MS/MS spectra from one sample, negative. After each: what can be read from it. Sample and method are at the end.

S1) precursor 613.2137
- VERY STRONG [above 50% of base peak]: 323.135 [C13H23O9-]
- STRONG [15-50%]: 59.014 [C2H3O2-]; 71.014 [C3H3O2-]; 89.024 [C3H5O3-]; 101.024 [C4H5O3-]
- MEDIUM [4-15%]: 85.030 [C4H5O2-]; 105.020 [C3H5O4-]; 113.025 [C5H5O3-]; 119.035 [C4H7O4-]; 197.045 [C9H9O5-]; 267.051 [C12H11O7-]; 324.138
Ion C28H37O15-; neutral C28H38O15, RDBE 10; structure open. Energy setting: 27.5.

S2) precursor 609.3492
- VERY STRONG [above 50% of base peak]: 59.014 [C2H3O2-]; 505.339 [C26H49O9-]
- STRONG [15-50%]: 61.988; 71.014 [C3H3O2-]; 85.030 [C4H5O2-]; 523.351 [C26H51O10- (C3H2O3 lost)]
- MEDIUM [4-15%]: 73.029 [C3H5O2-]; 101.025 [C4H5O3-]; 113.024 [C5H5O3-]; 116.928; 211.134 [C12H19O3-]; 361.297 [C20H41O5-]; 506.340; 565.357
Ion formula C29H53O13-; adduct and structure open. (p = 0.95). Energy setting: 27.5.

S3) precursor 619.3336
- VERY STRONG [above 50% of base peak]: 323.223 [C19H31O4-]
- STRONG [15-50%]: 59.014 [C2H3O2-]; 253.093 [C9H17O8-]
- MEDIUM [4-15%]: 101.024 [C4H5O3-]; 291.197 [C18H27O3-]; 324.225
Ion formula C30H51O13-; adduct and structure open. (p = 0.96). Energy setting: 27.5.

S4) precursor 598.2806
- VERY STRONG [above 50% of base peak]: 128.035 [C5H6NO3-]; 143.046 [C5H7N2O3-]; 272.089 [C10H14N3O6-]
- STRONG [15-50%]: 74.025 [C2H4NO2-]; 99.056 [C4H7N2O-]; 179.046 [C8H7N2O3-]; 210.088 [C9H12N3O3-]; 254.078 [C10H12N3O5-]; 598.280 [precursor]
- MEDIUM [4-15%]: 58.030 [C2H4NO-]; 86.025 [C3H4NO2-]; 135.056 [C7H7N2O-]; 146.046 [C5H8NO4-]; 580.270 [C28H42N3O8S- (H2O lost)]
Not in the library, but it fragments like 14,15-LTC4 (LMFA03020031) (CCCCCC(O)C(C=CC=CC=CCC=CCCCC(=O)O)SCC(N=C(O)CCC(N)C(=O)O)C(O)=NCC(=O)O) offset by -26.0157 = -C2H2. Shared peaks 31, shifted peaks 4. That gives C28H45N3O9S ([M-H]-). Likely change: C2H2 fewer. Energy setting: 27.5.

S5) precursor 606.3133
- VERY STRONG [above 50% of base peak]: 61.988
- STRONG [15-50%]: 88.988 [C2HO4-]
The ion is best explained as C28H48NO13-. Energy setting: 27.5.

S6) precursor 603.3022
- VERY STRONG [above 50% of base peak]: 307.191 [C18H27O4-]
- STRONG [15-50%]: 59.014 [C2H3O2-]; 71.014 [C3H3O2-]; 209.118 [C12H17O3-]; 253.093 [C9H17O8-]; 263.201; 289.181 [C18H25O3-]; 445.208 [C21H33O10-]; 543.282 [C27H43O11- (C2H4O2 lost)]
- MEDIUM [4-15%]: 61.988; 165.129 [C11H17O-]; 181.124 [C11H17O2-]; 227.128; 245.191 [C17H25O-]
Ion formula C29H47O13-; adduct and structure open. (p = 0.96). Energy setting: 27.5.

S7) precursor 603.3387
- VERY STRONG [above 50% of base peak]: 275.202 [C18H27O2-]
- STRONG [15-50%]: 59.014 [C2H3O2-]; 253.093 [C9H17O8-]; 307.228 [C19H31O3-]
- MEDIUM [4-15%]: 71.014 [C3H3O2-]; 89.024 [C3H5O3-]; 231.210; 276.205
C30H51O12-; most likely C29H50O10 as [M+HCOO]-. No structure assigned. (p = 0.94). Energy setting: 27.5.

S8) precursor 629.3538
- VERY STRONG [above 50% of base peak]: 629.354 [precursor]
- STRONG [15-50%]: 59.014 [C2H3O2-]; 71.014 [C3H3O2-]; 85.030 [C4H5O2-]; 89.024 [C3H5O3-]; 101.024 [C4H5O3-]
- MEDIUM [4-15%]: 61.988; 73.030 [C3H5O2-]; 82.954; 83.014 [C4H3O2-]; 113.025 [C5H5O3-]; 119.035 [C4H7O4-]; 467.301 [C26H43O7-]
- WEAK [below 4%]: 99.009 [C4H3O3-]
Ion formula C32H53O12-; adduct and structure open. (p = 0.99). Energy setting: 27.5.

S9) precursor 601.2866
- VERY STRONG [above 50% of base peak]: 305.176 [C18H25O4-]
- STRONG [15-50%]: 59.014 [C2H3O2-]; 253.093 [C9H17O8-]; 287.165
- MEDIUM [4-15%]: 61.988; 71.014 [C3H3O2-]; 71.050 [C4H7O-]; 89.024 [C3H5O3-]; 95.050 [C6H7O-]; 101.024 [C4H5O3-]; 109.066 [C7H9O-]; 165.092 [C10H13O2-]; 189.128 [C13H17O-]; 249.150 [C15H21O3-]
Ion formula C29H45O13-; adduct and structure open. (p = 0.95). Energy setting: 27.5.

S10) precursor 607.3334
- VERY STRONG [above 50% of base peak]: 59.014 [C2H3O2-]; 503.323 [C26H47O9-]
- STRONG [15-50%]: 71.014 [C3H3O2-]; 85.030 [C4H5O2-]; 113.024 [C5H5O3-]; 116.929; 521.334 [C26H49O10- (C3H2O3 lost)]
- MEDIUM [4-15%]: 61.988; 89.024 [C3H5O3-]; 96.960; 101.024 [C4H5O3-]; 359.280; 504.324; 563.345 [C28H51O11- (CO2 lost)]
Ion formula C29H51O13-; adduct and structure open. (p = 0.95). Energy setting: 27.5.

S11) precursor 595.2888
- VERY STRONG [above 50% of base peak]: 78.959 [O3P-]; 152.996 [C3H6O5P-]; 279.233 [C18H31O2-]; 595.289 [precursor]
- STRONG [15-50%]: 241.012 [C6H10O8P-]
- MEDIUM [4-15%]: 96.970 [H2O4P-]; 223.001 [C6H8O7P-]; 315.049 [C9H16O10P-]
Level 3: LPI 18:2 | C27H49O12P | [M-H]-. Energy setting: 27.5.

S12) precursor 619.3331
- VERY STRONG [above 50% of base peak]: 323.223 [C19H31O4-]
- STRONG [15-50%]: 59.014 [C2H3O2-]; 61.988; 253.093 [C9H17O8-]
- MEDIUM [4-15%]: 71.014 [C3H3O2-]; 85.030 [C4H5O2-]; 88.988 [C2HO4-]; 89.024 [C3H5O3-]; 101.024 [C4H5O3-]; 113.025 [C5H5O3-]; 191.020 [C6H7O7-]; 291.197 [C18H27O3-]; 308.199; 324.226
Ion formula C30H51O13-; adduct and structure open. (p = 0.96). Energy setting: 27.5.

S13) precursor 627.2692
- VERY STRONG [above 50% of base peak]: 80.965 [HO3S-]; 627.268 [precursor]
- STRONG [15-50%]: 61.988; 116.929; 225.007 [C6H9O7S-]
- MEDIUM [4-15%]: 71.014 [C3H3O2-]; 78.986 [CH3O2S-]; 79.957; 85.030 [C4H5O2-]; 94.981 [CH3O3S-]; 148.991 [C4H5O4S-]; 152.986 [C3H5O5S-]; 164.986 [C4H5O5S-]
- WEAK [below 4%]: 59.014 [C2H3O2-]
Ion formula C27H47O14S-; adduct and structure open. (p = 0.94). Energy setting: 27.5.

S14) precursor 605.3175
- VERY STRONG [above 50% of base peak]: 197.118 [C11H17O3-]; 309.207 [C18H29O4-]
- STRONG [15-50%]: 59.014 [C2H3O2-]; 61.988; 80.965; 253.093 [C9H17O8-]; 291.197 [C18H27O3-]
- MEDIUM [4-15%]: 71.014 [C3H3O2-]; 89.024 [C3H5O3-]; 101.024 [C4H5O3-]; 111.082 [C7H11O-]; 116.929; 211.134 [C12H19O3-]; 310.211
Ion formula C29H49O13-; adduct and structure open. (p = 0.97). Energy setting: 27.5.

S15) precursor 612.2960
- VERY STRONG [above 50% of base peak]: 128.035 [C5H6NO3-]; 143.046 [C5H7N2O3-]; 254.078 [C10H12N3O5-]; 272.089 [C10H14N3O6-]
- STRONG [15-50%]: 58.030 [C2H4NO-]; 74.025 [C2H4NO2-]; 99.056 [C4H7N2O-]; 179.047 [C8H7N2O3-]; 210.089 [C9H12N3O3-]; 612.295 [precursor]
- MEDIUM [4-15%]: 85.029; 86.025 [C3H4NO2-]; 135.057 [C7H7N2O-]; 146.046 [C5H8NO4-]
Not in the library, but it fragments like 14,15-LTC4 (LMFA03020031) (CCCCCC(O)C(C=CC=CC=CCC=CCCCC(=O)O)SCC(N=C(O)CCC(N)C(=O)O)C(O)=NCC(=O)O) offset by -12.0000 = -C. (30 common, 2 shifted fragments) So [M-H]- of C29H47N3O9S. Treat the relationship as a lead only. Energy setting: 27.5.

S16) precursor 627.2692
- VERY STRONG [above 50% of base peak]: 80.965 [HO3S-]; 627.268 [precursor]
- STRONG [15-50%]: 225.007 [C6H9O7S-]
- MEDIUM [4-15%]: 61.988; 71.014 [C3H3O2-]; 78.986 [CH3O2S-]; 79.957; 85.030 [C4H5O2-]; 94.981 [CH3O3S-]; 122.976 [C2H3O4S-]; 148.991 [C4H5O4S-]; 152.986 [C3H5O5S-]; 164.986 [C4H5O5S-]
- WEAK [below 4%]: 134.976 [C3H3O4S-]
Ion formula C27H47O14S-; adduct and structure open. (p = 0.94). Energy setting: 27.5.

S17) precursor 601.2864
- VERY STRONG [above 50% of base peak]: 305.176 [C18H25O4-]
- STRONG [15-50%]: 59.014 [C2H3O2-]; 253.093 [C9H17O8-]; 287.165
- MEDIUM [4-15%]: 61.988; 71.014 [C3H3O2-]; 71.050 [C4H7O-]; 89.025 [C3H5O3-]; 95.050 [C6H7O-]; 101.025 [C4H5O3-]; 109.066 [C7H9O-]; 116.929; 189.129 [C13H17O-]; 243.175
Ion formula C29H45O13-; adduct and structure open. (p = 0.95). Energy setting: 27.5.

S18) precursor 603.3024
- VERY STRONG [above 50% of base peak]: 289.181 [C18H25O3-]; 307.191 [C18H27O4-]
- STRONG [15-50%]: 59.014 [C2H3O2-]; 61.988; 71.014 [C3H3O2-]; 85.030 [C4H5O2-]; 116.928; 209.118 [C12H17O3-]; 253.093 [C9H17O8-]; 263.203 [C17H27O2-]; 445.208 [C21H33O10-]; 543.282 [C27H43O11- (C2H4O2 lost)]
- MEDIUM [4-15%]: 165.128 [C11H17O-]; 245.191 [C17H25O-]
Ion formula C29H47O13-; adduct and structure open. (p = 0.96). Energy setting: 27.5.

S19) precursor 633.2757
- VERY STRONG [above 50% of base peak]: 209.118 [C12H17O3-]; 307.191 [C18H27O4-]
- STRONG [15-50%]: 171.102 [C9H15O3-]; 253.093 [C9H17O8-]; 325.202; 543.281 [C27H43O11- (C2H2O4 lost)]
- MEDIUM [4-15%]: 59.014 [C2H3O2-]; 61.988; 71.014 [C3H3O2-]; 101.024 [C4H5O3-]; 153.092 [C9H13O2-]; 185.118 [C10H17O3-]; 197.118 [C11H17O3-]; 289.181
Ion formula C29H45O15-; adduct and structure open. (p = 0.92). Energy setting: 27.5.

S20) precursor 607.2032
- VERY STRONG [above 50% of base peak]: 359.150 [C20H23O6-]
- STRONG [15-50%]: 344.126 [C19H20O6-•]
- MEDIUM [4-15%]: 59.014 [C2H3O2-]; 85.030 [C4H5O2-]; 109.029 [C6H5O2-]; 159.045 [C10H7O2-]; 189.055 [C11H9O3-]; 241.051 [C14H9O4-]; 255.066 [C15H11O4-]; 299.092; 313.109 [C18H17O5-]; 329.103 [C18H17O6-]; 360.153; 503.193 [C26H31O10-]
C29H35O14-; most likely C29H36O14 as [M-H]-. No structure assigned. Likely class: Lignan glycosides. (p = 0.99). Energy setting: 27.5.

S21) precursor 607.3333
- VERY STRONG [above 50% of base peak]: 59.014 [C2H3O2-]; 503.323 [C26H47O9-]
- STRONG [15-50%]: 71.014 [C3H3O2-]; 85.030 [C4H5O2-]; 101.025 [C4H5O3-]; 113.025 [C5H5O3-]; 521.333 [C26H49O10- (C3H2O3 lost)]
- MEDIUM [4-15%]: 61.988; 89.025 [C3H5O3-]; 209.119 [C12H17O3-]; 299.056; 359.281 [C20H39O5-]; 504.326; 563.345 [C28H51O11- (CO2 lost)]
C29H51O13-; most likely C29H52O13 as [M-H]-. No structure assigned. (p = 0.92). Energy setting: 27.5.

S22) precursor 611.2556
- VERY STRONG [above 50% of base peak]: 59.014 [C2H3O2-]; 251.129 [C14H19O4-]; 269.139 [C14H21O5-]; 431.192 [C20H31O10-]; 449.203 [C20H33O11-]; 611.255 [precursor]
- STRONG [15-50%]: 71.014 [C3H3O2-]; 89.024 [C3H5O3-]; 99.045 [C5H7O2-]; 207.139 [C13H19O2-]; 209.118 [C12H17O3-]
- MEDIUM [4-15%]: 85.030 [C4H5O2-]; 101.024 [C4H5O3-]; 113.025 [C5H5O3-]
Ion formula C26H43O16-; adduct and structure open. (p = 0.98). Energy setting: 27.5.

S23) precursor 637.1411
- VERY STRONG [above 50% of base peak]: 85.030 [C4H5O2-]; 223.046 [C7H11O8-]
- STRONG [15-50%]: 105.019 [C3H5O4-]; 111.009 [C5H3O3-]; 129.019 [C5H5O4-]; 161.024 [C9H5O3-]; 163.040 [C9H7O3-]; 205.035 [C7H9O7-]; 369.082
- MEDIUM [4-15%]: 57.034 [C3H5O-]; 119.050 [C8H7O-]; 191.020 [C6H7O7-]; 267.051 [C12H11O7-]; 339.051 [C18H11O7-]
Best ion formula, uncertain: C28H29O17-. (p = 0.83). Energy setting: 27.5.

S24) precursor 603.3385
- VERY STRONG [above 50% of base peak]: 307.228 [C19H31O3-]
- STRONG [15-50%]: 59.014 [C2H3O2-]; 253.093 [C9H17O8-]; 275.202 [C18H27O2-]
- MEDIUM [4-15%]: 179.144 [C12H19O-]; 223.134 [C13H19O3-]; 308.231
C30H51O12-; most likely C29H50O10 as [M+HCOO]-. No structure assigned. (p = 0.94). Energy setting: 27.5.

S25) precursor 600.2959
- VERY STRONG [above 50% of base peak]: 128.035 [C5H6NO3-]; 143.046 [C5H7N2O3-]; 272.089 [C10H14N3O6-]; 600.296 [precursor]
- STRONG [15-50%]: 74.025 [C2H4NO2-]; 99.056 [C4H7N2O-]; 179.046 [C8H7N2O3-]; 210.088 [C9H12N3O3-]; 254.078 [C10H12N3O5-]
- MEDIUM [4-15%]: 58.030 [C2H4NO-]; 61.988; 86.025 [C3H4NO2-]; 146.046 [C5H8NO4-]; 327.198 [C21H27O3-]
C28H46N3O9S-; most likely C28H47N3O9S as [M-H]-. No structure assigned. Likely class: Carboxylic acids and derivatives. (p = 0.98). Energy setting: 27.5.

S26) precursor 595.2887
- VERY STRONG [above 50% of base peak]: 78.959 [O3P-]; 279.233 [C18H31O2-]; 595.289 [precursor]
- STRONG [15-50%]: 152.996 [C3H6O5P-]; 241.012 [C6H10O8P-]
- MEDIUM [4-15%]: 96.970 [H2O4P-]; 315.048 [C9H16O10P-]; 415.228
- WEAK [below 4%]: 61.988
[M-H]- of LPI 18:2, C27H49O12P (rule-based lipid annotation). Energy setting: 27.5.

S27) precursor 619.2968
- VERY STRONG [above 50% of base peak]: 88.988 [C2HO4-]
- STRONG [15-50%]: 60.993 [CHO3-]; 323.223 [C19H31O4-]
- MEDIUM [4-15%]: 59.014 [C2H3O2-]; 89.024 [C3H5O3-]; 253.093 [C9H17O8-]
Precursor ion composition C29H47O14-; no structure assigned. Energy setting: 27.5.

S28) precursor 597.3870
- VERY STRONG [above 50% of base peak]: 597.387 [precursor]
- STRONG [15-50%]: 83.050 [C5H7O-]; 243.171 [C12H23N2O3-]
- MEDIUM [4-15%]: 61.988; 81.035 [C5H5O-]; 100.077 [C5H10NO-]; 199.181 [C11H23N2O-]; 225.161 [C12H21N2O2-]; 353.208; 469.339 [C24H45N4O5-]
- WEAK [below 4%]: 85.030 [C4H5O2-]; 116.929; 451.329; 579.375
Ion formula C30H53N4O8-; adduct and structure open. Likely class: Fatty Acyls. (p = 1.00). Energy setting: 27.5.

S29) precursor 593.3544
- VERY STRONG [above 50% of base peak]: 59.014 [C2H3O2-]; 489.343 [C26H49O8-]
- STRONG [15-50%]: 61.988; 71.014 [C3H3O2-]; 241.144 [C13H21O4-]; 507.353
- MEDIUM [4-15%]: 78.959; 83.014 [C4H3O2-]; 85.029 [C4H5O2-]; 101.024 [C4H5O3-]; 113.024 [C5H5O3-]; 125.097 [C8H13O-]; 253.092; 345.301
Ion formula C29H53O12-; adduct and structure open. (p = 0.96). Energy setting: 27.5.

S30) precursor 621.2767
- VERY STRONG [above 50% of base peak]: 59.014 [C2H3O2-]; 71.014 [C3H3O2-]; 517.265; 535.276 [C25H43O12- (C3H2O3 lost)]
- STRONG [15-50%]: 61.988; 85.030 [C4H5O2-]; 89.025 [C3H5O3-]; 96.960; 101.024 [C4H5O3-]; 113.025 [C5H5O3-]; 577.281
- MEDIUM [4-15%]: 73.029 [C3H5O2-]; 83.014 [C4H3O2-]; 126.905
Ion formula C28H45O15-; adduct and structure open. (p = 0.94). Energy setting: 27.5.

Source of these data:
Study organism: Begonia cucullata
Instrument: Q Exactive
Project: Reference metabolome of Begonia cucullata, several tissues, redundant spectra removed
